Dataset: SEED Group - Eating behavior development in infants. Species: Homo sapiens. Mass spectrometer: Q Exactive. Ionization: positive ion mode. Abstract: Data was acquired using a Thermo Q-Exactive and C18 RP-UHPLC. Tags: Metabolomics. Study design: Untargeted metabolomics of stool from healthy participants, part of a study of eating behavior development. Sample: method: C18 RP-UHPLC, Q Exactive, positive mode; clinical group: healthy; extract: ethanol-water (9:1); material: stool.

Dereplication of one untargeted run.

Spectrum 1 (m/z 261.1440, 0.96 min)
56.965 2
70.065 3
84.044 34 C4H6NO+
84.081 10
86.060 3 C4H8NO+
86.096 100 C5H12N+
87.100 3
129.102 2
130.050 13 C5H8NO3+
132.102 64 C6H14NO2+
142.050 3 C6H8NO3+
147.113 2
169.086 2 C9H13O3+
175.086 3
191.022 3
197.128 3
198.112 14 C10H16NO3+
203.081 6
209.033 2
239.026 3
243.134 2 C11H19N2O4+
244.118 12 C11H18NO5+
245.092 9
Annotation?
Neutral formula C11H20N2O5 ([M+H]+); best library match gamma-Glutamylleucine, SMILES CC(C)CC(NC(=O)CCC(N)C(=O)O)C(=O)O. Stereochemistry is not determined. Class: Organic acids and derivatives > Carboxylic acids and derivatives.

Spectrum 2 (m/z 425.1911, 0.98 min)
70.065 37 C4H8N+
81.034 18 C5H5O+
111.044 3
112.075 3
120.081 2
134.071 5
142.086 2
152.071 3
160.075 2
166.086 4 C9H12NO2+
178.086 7 C10H12NO2+
180.077 91
188.070 2
196.097 20 C10H14NO3+
214.107 25 C10H16NO4+
215.118 2
232.118 8 C10H18NO5+
244.096 5 C14H14NO3+
263.138 19 C14H19N2O3+
275.139 3
292.117 5 C15H18NO5+
293.160 7 C13H25O7+
321.155 6 C14H25O8+
341.150 5 C19H21N2O4+
371.160 3
389.171 100 C20H25N2O6+
390.174 9
407.181 13 C20H27N2O7+
425.193 2 precursor
Which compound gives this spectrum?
Ion C20H29N2O8+, likely [M+H]+ of C20H28N2O8; structure open. Likely class: Carboxylic acids and derivatives.
Candidates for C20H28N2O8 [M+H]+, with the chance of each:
  O=C(O)C(Cc1ccccc1)NC(=O)C1CCCN1CC(=O)C(O)C(O)C(O)CO (in silico) 10%
  O=C(O)C(Cc1ccccc1)NC(=O)C1CCCN1CC1(O)OC(CO)C(O)C1O (in silico) 9%
  something else 81%

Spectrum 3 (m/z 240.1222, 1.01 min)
56.965 4
59.050 5 C3H7O+
69.070 5 C5H9+
70.065 21 C4H8N+
73.029 8 C3H5O2+
73.065 3
81.070 4 C6H9+
84.044 10 C4H6NO+
84.081 6 C5H10N+
84.960 5
86.096 5 C5H12N+
89.060 100 C4H9O2+
90.063 5
103.039 4 C4H7O3+
103.075 12 C5H11O2+
107.070 3
108.044 22 C6H6NO+
116.070 6 C5H10NO2+
121.065 6 C8H9O+
126.055 29 C6H8NO2+
130.086 18 C6H12NO2+
133.086 38
134.089 3
151.096 3
177.090 3
177.113 3
181.097 6
194.116 3
195.125 6
199.005 8
209.093 5
212.023 6
222.111 6 C12H16NO3+
230.034 12
232.049 5
240.122 58 precursor
Identity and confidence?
Ion C12H18NO4+, likely [M+H]+ of C12H17NO4; structure open.

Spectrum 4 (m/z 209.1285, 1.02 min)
56.965 8
59.050 9 C3H7O+
69.070 5 C5H9+
70.065 43 C4H8N+
72.081 4 C4H10N+
84.044 15 C4H6NO+
84.081 17 C5H10N+
84.960 10
86.096 11 C5H12N+
87.044 4 C4H7O2+
89.060 5
95.060 4 C5H7N2+
96.044 12 C5H6NO+
103.039 6
103.075 9 C5H11O2+
112.076 12 C6H10NO+
120.081 5 C8H10N+
125.071 69 C6H9N2O+
148.004 5
150.091 5 C9H12NO+
153.066 12 C7H9N2O2+
153.138 5 C9H17N2+
163.058 6
164.107 5 C10H14NO+
170.017 10
181.097 27 C9H13N2O2+
181.133 7 C10H17N2O+
183.025 7
185.928 5
186.965 9
191.119 4
192.101 9 C11H14NO2+
196.033 4
203.938 12
205.038 4
209.128 100 precursor
What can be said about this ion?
The ion is C11H17N2O2+.

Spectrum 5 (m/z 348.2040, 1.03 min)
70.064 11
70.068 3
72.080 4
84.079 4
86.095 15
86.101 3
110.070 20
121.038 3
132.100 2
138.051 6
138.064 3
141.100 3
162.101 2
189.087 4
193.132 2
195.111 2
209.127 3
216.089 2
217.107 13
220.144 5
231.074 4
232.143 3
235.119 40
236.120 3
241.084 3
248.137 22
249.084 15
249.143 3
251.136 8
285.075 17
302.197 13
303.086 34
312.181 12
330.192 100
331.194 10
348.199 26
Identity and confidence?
Not annotated.

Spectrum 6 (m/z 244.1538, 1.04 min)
56.965 3
60.045 4
60.081 4 C3H10N+
69.070 4
70.065 10 C4H8N+
72.081 7 C4H10N+
83.049 15 C5H7O+
84.045 3
84.081 8 C5H10N+
84.960 2
85.028 100 C4H5O2+
86.060 4
86.096 29 C5H12N+
101.060 5 C5H9O2+
112.075 2
114.066 5
116.071 3
128.107 3
132.102 2
144.102 3
158.118 4 C8H16NO2+
171.113 3
185.081 25 C9H13O4+
197.128 3
199.005 2
199.107 30
199.144 2
217.016 2
221.015 5
227.103 3
239.026 8
244.154 25 precursor
Annotation?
CAR 5:1, C12H21NO4, [M+H]+; acylcarnitine by its class-specific fragments. The chain is known only by its carbons and double bonds.

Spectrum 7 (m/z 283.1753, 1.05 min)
55.055 3
57.070 7
67.055 3
69.070 7
70.065 8
71.086 6
73.029 3
81.070 4
83.086 6
84.081 3
85.029 2
85.101 4
86.096 5
87.044 3 C4H7O2+
89.060 100 C4H9O2+
90.063 2
95.086 6
97.065 2
97.101 4
99.044 7
107.070 2
107.085 4
109.101 3
115.075 3
121.101 4
133.086 41
135.117 4
149.012 3
149.133 4
177.112 8 C8H17O4+
237.123 2
239.149 5 C10H23O6+
247.241 4
260.081 2
266.139 4
283.179 3
Annotation?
C12H26O7, [M+H]+: Hexaethylene glycol or an isomer (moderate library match). OCCOCCOCCOCCOCCOCCO. Class: Organic oxygen compounds / Organooxygen compounds.

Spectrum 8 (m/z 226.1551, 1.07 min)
56.965 3
59.050 2
69.070 3
70.065 17 C4H8N+
84.044 6 C4H6NO+
84.081 8 C5H10N+
84.960 2
86.097 8 C5H12N+
103.075 3
112.050 3
116.071 6 C5H10NO2+
125.071 43 C6H9N2O+
126.055 3
151.050 12
153.066 9 C7H9N2O2+
161.107 3
180.113 10 C9H14N3O+
181.097 5 C9H13N2O2+
181.133 6 C10H17N2O+
203.938 2
207.113 6
208.117 2
209.092 9
209.128 100 C11H17N2O2+
210.132 4
226.155 30 precursor
Annotation?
Ion C11H20N3O2+, likely [M+NH4]+ of C11H16N2O2; structure open.

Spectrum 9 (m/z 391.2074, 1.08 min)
70.065 5 C4H8N+
81.033 3
86.096 16 C5H12N+
96.044 5 C5H6NO+
97.028 2
98.096 5 C6H12N+
112.076 3
114.055 3
116.070 35 C5H10NO2+
128.070 3
128.107 5 C7H14NO+
144.065 5 C6H10NO3+
164.107 27 C10H14NO+
168.102 2
170.081 3
184.097 7 C9H14NO3+
194.081 7 C10H12NO3+
194.117 9 C11H16NO2+
196.133 3
210.112 5 C11H16NO3+
212.128 17 C11H18NO3+
213.136 3
214.143 2
229.155 21 C11H21N2O3+
230.139 100 C11H20NO4+
231.142 5
242.102 9 C11H16NO5+
248.149 6 C11H22NO5+
271.164 2
307.164 98 C16H23N2O4+
308.168 7
337.175 8 C17H25N2O5+
355.186 88 C17H27N2O6+
356.190 6
373.197 24 C17H29N2O7+
391.207 10 precursor
Best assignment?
Ion C17H31N2O8+, likely [M+H]+ of C17H30N2O8; structure open. Likely class: Carboxylic acids and derivatives.
Candidates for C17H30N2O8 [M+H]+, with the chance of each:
  CC(C)CC(NCC(=O)C(O)C(O)C(O)CO)C(=O)N1CCCC1C(=O)O (in silico) 15%
  something else 85%

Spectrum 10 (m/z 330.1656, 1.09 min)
70.065 53 C4H8N+
72.081 20 C4H10N+
84.081 4 C5H10N+
86.096 20 C5H12N+
87.044 3
89.060 20 C4H9O2+
101.060 3
103.039 3
116.071 100 C5H10NO2+
117.074 3
127.086 4 C6H11N2O+
128.107 10 C7H14NO+
129.102 3
133.086 12
141.102 4
142.087 2
169.097 4
170.117 4
177.112 3
183.149 10 C10H19N2O+
186.123 8 C8H16N3O2+
187.108 31 C8H15N2O3+
198.112 4 C10H16NO3+
199.108 4 C9H15N2O3+
211.144 5 C11H19N2O2+
215.103 4
217.118 22 C9H17N2O4+
229.120 2
229.155 4 C11H21N2O3+
241.100 29
242.103 2
249.105 5
257.081 2
266.132 4
284.143 5
313.185 7
What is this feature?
Ion C14H24N3O6+, likely [M+H]+ of C14H23N3O6; structure open. Likely class: Carboxylic acids and derivatives.
Candidates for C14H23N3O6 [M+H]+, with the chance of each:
  Asp-Val-Pro, CC(C)C(NC(=O)C(N)CC(=O)O)C(=O)N1CCCC1C(=O)O 10%
  something else 90%

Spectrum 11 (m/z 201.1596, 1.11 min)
56.965 8
57.034 3
69.070 4 C5H9+
70.065 8 C4H8N+
72.045 7 C3H6NO+
72.081 7 C4H10N+
84.081 5 C5H10N+
84.960 7
86.060 4 C4H8NO+
86.096 86 C5H12N+
87.100 2
98.975 2
114.091 8 C6H12NO+
126.091 2
128.107 68 C7H14NO+
131.118 5 C6H15N2O+
131.974 4
138.091 5 C8H12NO+
142.123 29 C8H16NO+
145.133 100 C7H17N2O+
146.137 3
154.142 2
156.102 3
156.175 3
159.149 29 C8H19N2O+
167.053 2
177.980 2
182.117 3
183.033 6
183.147 2
184.076 2
184.133 14 C10H18NO2+
201.160 29 precursor
What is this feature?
The ion is C10H21N2O2+. Likely class: Carboxylic acids and derivatives.

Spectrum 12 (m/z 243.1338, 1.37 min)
56.965 8
69.070 16 C5H9+
70.065 13 C4H8N+
71.069 3
72.081 2
83.049 26 C5H7O+
84.044 46 C4H6NO+
84.081 5 C5H10N+
85.028 40 C4H5O2+
86.096 100 C5H12N+
87.100 2
97.065 4
107.085 3
114.091 3
119.086 2
125.096 4
127.039 3
129.066 34 C5H9N2O2+
130.086 3
133.101 6
141.066 7 C6H9N2O2+
143.085 3
155.034 6 C7H7O4+
161.096 5
165.055 3
168.050 3
169.133 4 C9H17N2O+
177.054 2
179.105 3
185.081 12 C9H13O4+
189.091 7
197.128 79 C10H17N2O2+
198.132 3
207.100 6
225.123 26 C11H17N2O3+
239.022 3
Identity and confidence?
Ion C11H19N2O4+, likely [M+H]+ of C11H18N2O4; structure open. Likely class: Carboxylic acids and derivatives.
Candidates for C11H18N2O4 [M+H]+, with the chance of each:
  3-(5-butan-2-yl-3,6-dioxopiperazin-2-yl)propanoic acid, CCC(C)C1NC(=O)C(CCC(=O)O)NC1=O 6%
  PyroglutamylIsoleucine, CCC(C)C(NC(=O)C1CCC(=O)N1)C(=O)O 6%
  Pyroglutamylleucine, CC(C)CC(NC(=O)C1CCC(=O)N1)C(=O)O 5%
  something else 83%

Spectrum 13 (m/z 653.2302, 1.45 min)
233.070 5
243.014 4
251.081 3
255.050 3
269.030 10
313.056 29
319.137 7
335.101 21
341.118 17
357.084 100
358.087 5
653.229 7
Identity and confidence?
Unassigned.

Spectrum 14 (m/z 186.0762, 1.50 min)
55.935 5
56.965 18
60.045 9 C2H6NO+
69.070 5 C5H9+
70.065 13 C4H8N+
72.081 8 C4H10N+
84.044 37 C4H6NO+
84.081 7 C5H10N+
84.960 29
85.028 8 C4H5O2+
86.096 14 C5H12N+
90.021 7
96.044 5 C5H6NO+
97.028 6 C5H5O2+
98.060 14 C5H8NO+
100.991 4
102.970 7
105.935 4
113.107 5
113.964 6
114.055 4 C5H8NO2+
116.071 5 C5H10NO2+
124.039 10 C6H6NO2+
126.055 100 C6H8NO2+
126.091 9
127.039 6 C6H7O3+
128.107 4
140.107 4
140.143 10
141.102 23
144.065 28 C6H10NO3+
163.940 6
168.066 10 C8H10NO3+
168.138 6
178.968 14
186.077 12 precursor
Best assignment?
The ion is C8H12NO4+.
Candidates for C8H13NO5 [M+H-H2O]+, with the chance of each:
  CC(=O)NC1C2OCC(O2)C(O)C1O 16%
  something else 84%

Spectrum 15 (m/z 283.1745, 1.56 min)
55.055 2
57.070 6
59.049 3
69.070 6
70.065 6
71.086 5
73.029 7
81.070 3
83.086 5
84.081 4
85.101 3
86.097 3
87.044 3 C4H7O2+
89.060 100 C4H9O2+
93.070 2
95.085 4
97.065 2
97.101 4
103.075 4
107.086 2
109.101 3
121.101 3
133.086 44
135.117 3
149.133 2
151.097 2 C6H15O4+
170.042 2
177.112 7 C8H17O4+
209.128 3
238.066 4
239.069 8
239.149 10 C10H23O6+
240.061 2
247.242 3
265.103 3
283.177 3 precursor
Best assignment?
Tentative: Hexaethylene glycol (C12H26O7, [M+H]+), OCCOCCOCCOCCOCCOCCO, or a close isomer.

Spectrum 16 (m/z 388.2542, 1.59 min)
70.065 27
72.081 11
84.044 6
84.081 11
85.028 3
86.096 30
87.044 21 C4H7O2+
89.060 100 C4H9O2+
98.096 4
100.076 4
102.055 4
116.071 10
128.071 4
129.102 4
130.086 3
131.070 7 C6H11O3+
133.086 58
144.081 4
144.102 14
170.060 8
177.112 12 C8H17O4+
179.118 5
185.130 3
209.129 6
213.122 3
215.139 4
227.139 12
229.155 4
235.119 5
245.103 7
246.133 20
304.166 4
319.059 9
370.191 4
371.183 4
371.227 12 C16H35O9+
What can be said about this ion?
The ion is C16H38NO9+. Likely class: Organooxygen compounds.

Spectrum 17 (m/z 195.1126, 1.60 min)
56.965 10
69.070 3 C5H9+
70.065 15 C4H8N+
72.081 4 C4H10N+
83.049 5 C5H7O+
84.081 6 C5H10N+
86.096 9 C5H12N+
89.060 71
98.060 13 C5H8NO+
107.070 3
110.097 5 C7H12N+
112.112 4 C7H14N+
114.055 4 C5H8NO2+
125.071 10 C6H9N2O+
131.002 4
133.086 14
135.044 10 C8H7O2+
136.076 7 C8H10NO+
136.112 6 C9H14N+
139.123 63 C8H15N2+
141.102 7 C7H13N2O+
149.012 13
149.107 8 C9H13N2+
150.091 8 C9H12NO+
150.128 6
152.058 12 C7H8N2O2+•
152.071 5 C8H10NO2+
153.138 5
160.063 3
167.023 3
167.118 16 C9H15N2O+
168.102 8 C9H14NO2+
177.007 4
177.139 7
178.969 6
195.112 100 precursor
Which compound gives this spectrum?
Ion C10H15N2O2+, likely [M+H]+ of C10H14N2O2; structure open.
Candidates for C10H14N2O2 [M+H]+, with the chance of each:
  O=C1C2CCCN2C(=O)C2CCCN12 44%
  3,6-di(propylidene)piperazine-2,5-dione, CCC=c1[nH]c(=O)c(=CCC)[nH]c1=O 5%
  CC(C)=C1NC(=O)C2CCCN2C1=O (in silico) 4%
  C=CCC1NC(=O)C2CCCN2C1=O 3%
  something else 44%

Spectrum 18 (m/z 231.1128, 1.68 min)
56.965 2
70.065 4
72.081 21
74.024 6 C2H4NO2+
84.960 3
86.096 22
102.055 3 C4H8NO2+
130.065 17 C9H8N+ indolylmethyl (quinolinium)
143.073 3
144.081 10 C10H10N+
146.060 12 C9H8NO+
154.065 6 C11H8N+
157.089 3
158.096 100 C11H12N+
159.101 4
168.081 19 C12H10N+
170.096 2 C12H12N+
185.107 2 C12H13N2+
188.071 27 C11H10NO2+
203.023 4
203.059 5
214.086 25 C13H12NO2+
221.070 2
231.113 16 precursor
Annotation?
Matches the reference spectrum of Tetrahydroharman-3-carboxylic acid. Formula C13H14N2O2, ion [M+H]+, structure CC1NC(C(=O)O)Cc2c1[nH]c1ccccc21. Isomers are not excluded.
